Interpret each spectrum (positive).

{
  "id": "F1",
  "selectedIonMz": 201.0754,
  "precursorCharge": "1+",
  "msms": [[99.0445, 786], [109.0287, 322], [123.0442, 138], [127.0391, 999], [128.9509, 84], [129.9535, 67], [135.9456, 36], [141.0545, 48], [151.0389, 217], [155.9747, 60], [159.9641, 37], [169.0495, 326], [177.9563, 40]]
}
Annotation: Likely formula C9H12O5 ([M+H]+, ion C9H13O5+). Estimated probability 0.75. Retention time: 0.3 min.
Peak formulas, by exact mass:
99.0445: C5H7O2+
109.0287: C6H5O2+ (C3H8O3 lost)
123.0442: C7H7O2+ (C2H6O3 lost)
127.0391: C6H7O3+ (C3H6O2 lost)
141.0545: C7H9O3+ (C2H4O2 lost)
151.0389: C8H7O3+ (CH6O2 lost)
169.0495: C8H9O4+ (CH4O lost)

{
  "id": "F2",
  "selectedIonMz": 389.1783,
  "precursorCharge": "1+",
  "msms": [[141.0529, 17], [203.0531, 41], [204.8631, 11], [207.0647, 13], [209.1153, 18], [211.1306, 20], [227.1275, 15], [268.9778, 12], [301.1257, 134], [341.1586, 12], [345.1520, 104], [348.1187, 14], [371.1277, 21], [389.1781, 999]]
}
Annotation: Likely formula C16H30O9 ([M+Na]+, ion C16H30NaO9+). Estimated probability 0.97. Retention time: 2.6 min.
Peak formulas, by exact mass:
141.0529: C5H10NaO3+
203.0531: C6H12NaO6+
207.0647: C11H11O4+
209.1153: C10H18NaO3+
211.1306: C10H20NaO3+
227.1275: C12H19O4+
301.1257: C12H22NaO7+ (C4H8O2 lost)
341.1586: C15H26NaO7+ (CH4O2 lost)
345.1520: C14H26NaO8+ (C2H4O lost)
389.1781: precursor

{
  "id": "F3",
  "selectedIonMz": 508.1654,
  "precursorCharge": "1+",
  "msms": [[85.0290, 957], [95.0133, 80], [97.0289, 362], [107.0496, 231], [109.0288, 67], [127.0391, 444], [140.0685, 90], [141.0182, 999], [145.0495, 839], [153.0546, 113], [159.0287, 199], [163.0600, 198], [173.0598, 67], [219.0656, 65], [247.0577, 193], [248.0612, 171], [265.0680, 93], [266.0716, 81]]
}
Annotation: Likely formula C20H26O14 ([M+NH4]+, ion C20H30NO14+). Estimated probability 0.99. Retention time: 2.6 min.
Peak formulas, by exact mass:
85.0290: C4H5O2+
95.0133: C5H3O2+
97.0289: C5H5O2+
107.0496: C7H7O+
109.0288: C6H5O2+
127.0391: C6H7O3+
141.0182: C6H5O4+
145.0495: C6H9O4+
153.0546: C8H9O3+
159.0287: C6H7O5+
163.0600: C6H11O5+
173.0598: C11H9O2+
219.0656: C12H11O4+
248.0612: C5H14NO10+

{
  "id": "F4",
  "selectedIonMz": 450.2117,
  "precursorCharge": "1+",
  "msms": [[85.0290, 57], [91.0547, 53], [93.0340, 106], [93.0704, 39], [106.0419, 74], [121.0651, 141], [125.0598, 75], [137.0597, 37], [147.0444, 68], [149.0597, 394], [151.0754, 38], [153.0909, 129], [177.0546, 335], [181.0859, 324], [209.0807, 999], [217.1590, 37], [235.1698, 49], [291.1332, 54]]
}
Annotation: Likely formula C23H28O8 ([M+NH4]+, ion C23H32NO8+). Estimated probability 0.95. Retention time: 3.1 min.
Peak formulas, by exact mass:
85.0290: C4H5O2+
91.0547: C7H7+
93.0340: C6H5O+
121.0651: C8H9O+
125.0598: C7H9O2+
147.0444: C9H7O2+
149.0597: C9H9O2+
153.0909: C9H13O2+
177.0546: C10H9O3+
181.0859: C10H13O3+
209.0807: C11H13O4+
235.1698: C15H23O2+

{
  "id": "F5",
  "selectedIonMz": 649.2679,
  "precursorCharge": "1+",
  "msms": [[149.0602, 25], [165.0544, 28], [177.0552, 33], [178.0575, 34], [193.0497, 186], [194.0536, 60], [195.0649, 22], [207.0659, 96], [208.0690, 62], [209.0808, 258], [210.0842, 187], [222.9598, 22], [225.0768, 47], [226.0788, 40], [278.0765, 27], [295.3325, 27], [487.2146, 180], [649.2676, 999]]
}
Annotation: Likely formula C27H46O16 ([M+Na]+, ion C27H46NaO16+). This ion alone may not settle the call. Estimated probability 0.92. Retention time: 3.2 min.
Peak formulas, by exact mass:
149.0602: C9H9O2+
165.0544: C9H9O3+
177.0552: C10H9O3+
193.0497: C10H9O4+
195.0649: C10H11O4+
207.0659: C11H11O4+
209.0808: C11H13O4+
225.0768: C11H13O5+
226.0788: C18H10+•
278.0765: C12H15NaO6+•
487.2146: C21H36NaO11+
649.2676: precursor

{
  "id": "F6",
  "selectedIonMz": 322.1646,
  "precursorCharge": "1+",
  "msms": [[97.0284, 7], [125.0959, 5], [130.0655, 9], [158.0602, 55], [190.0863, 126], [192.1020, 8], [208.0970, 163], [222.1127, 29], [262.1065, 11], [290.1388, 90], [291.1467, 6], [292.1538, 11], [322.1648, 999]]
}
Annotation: Tentative composition C17H24NO5+. Estimated probability 0.60. Retention time: 3.2 min.
Peak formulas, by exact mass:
97.0284: C5H5O2+
130.0655: C9H8N+
158.0602: C10H8NO+
190.0863: C11H12NO2+
192.1020: C11H14NO2+
208.0970: C11H14NO3+
222.1127: C12H16NO3+
290.1388: C16H20NO4+ (CH4O lost)
292.1538: C16H22NO4+ (CH2O lost)
322.1648: precursor

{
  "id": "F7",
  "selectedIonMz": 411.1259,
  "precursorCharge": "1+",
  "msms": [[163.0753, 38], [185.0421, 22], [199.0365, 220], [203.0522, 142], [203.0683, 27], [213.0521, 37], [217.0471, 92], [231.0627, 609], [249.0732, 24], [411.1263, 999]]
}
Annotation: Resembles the [M+Na]+ spectrum of Theviridoside (COC(=O)C1=COC(OC2OC(CO)C(O)C(O)C2O)C2C(CO)=CCC12O, m/z 427.1211); the precursor differs by -O. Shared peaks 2, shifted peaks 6. Formula C17H24O10, [M+Na]+. Most simply one oxygen fewer (a deoxy form), position undetermined. Treat the relationship as a lead only. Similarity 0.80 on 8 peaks. Retention time: 3.2 min.
Peak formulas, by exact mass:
185.0421: C6H10NaO5+
199.0365: C10H8NaO3+
203.0522: C6H12NaO6+
203.0683: C10H12NaO3+
213.0521: C11H10NaO3+
217.0471: C10H10NaO4+
231.0627: C11H12NaO4+
249.0732: C11H14NaO5+
411.1263: precursor

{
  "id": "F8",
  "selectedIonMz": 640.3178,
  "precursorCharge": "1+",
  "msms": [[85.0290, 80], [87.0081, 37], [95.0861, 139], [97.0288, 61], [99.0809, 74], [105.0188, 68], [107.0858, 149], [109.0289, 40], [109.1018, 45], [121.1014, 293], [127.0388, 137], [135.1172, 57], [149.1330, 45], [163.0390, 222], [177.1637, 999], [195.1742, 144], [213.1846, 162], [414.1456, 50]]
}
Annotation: Likely formula C28H46O15 ([M+NH4]+, ion C28H50NO15+). Class: Prenol lipids. Estimated probability 0.97. Retention time: 3.3 min.
Peak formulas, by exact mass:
85.0290: C4H5O2+
95.0861: C7H11+
97.0288: C5H5O2+
99.0809: C6H11O+
105.0188: C3H5O4+
107.0858: C8H11+
109.0289: C6H5O2+
109.1018: C8H13+
121.1014: C9H13+
127.0388: C6H7O3+
135.1172: C10H15+
149.1330: C11H17+
163.0390: C9H7O3+
177.1637: C13H21+
195.1742: C13H23O+
213.1846: C13H25O2+

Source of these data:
Organism: Stachytarpheta cayennensis
Acquired on: Q Exactive
Sample metadata: material: plant; extract: methanol-water (4:1); method: C18 reverse phase, positive mode, Q Exactive; latitude and longitude as deposited: 21.62 N, 158.02 W
Title: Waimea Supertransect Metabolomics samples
